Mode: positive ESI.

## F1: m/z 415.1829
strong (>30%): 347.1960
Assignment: No confident match or formula. Observed at 21.0 min.

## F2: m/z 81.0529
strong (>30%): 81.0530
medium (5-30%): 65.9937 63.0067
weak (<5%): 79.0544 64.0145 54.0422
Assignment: No confident match or formula. Observed at 21.0 min.

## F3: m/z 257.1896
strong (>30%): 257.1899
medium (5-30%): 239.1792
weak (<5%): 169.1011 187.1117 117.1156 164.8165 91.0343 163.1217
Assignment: Ion formula C18H25O+; adduct and structure open. (p = 0.97). Observed at 21.1 min.
Assigned peaks: 169.1011: C13H13+ (C5H12O lost); 187.1117: C13H15O+ (C5H10 lost); 239.1792: C18H23+ (H2O lost); 257.1899: C18H25O+ (precursor)
Chance of each structure for C18H24O [M+H]+: 27% C#CC(C)(O)c1ccc2c(c1)C(C)(C)CCC2(C)C; 5% CC12CCC3C4=C(CC=CC4)CCC3C1CCC2=O; 68% something else

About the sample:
Instrument: Q Exactive HF
Sample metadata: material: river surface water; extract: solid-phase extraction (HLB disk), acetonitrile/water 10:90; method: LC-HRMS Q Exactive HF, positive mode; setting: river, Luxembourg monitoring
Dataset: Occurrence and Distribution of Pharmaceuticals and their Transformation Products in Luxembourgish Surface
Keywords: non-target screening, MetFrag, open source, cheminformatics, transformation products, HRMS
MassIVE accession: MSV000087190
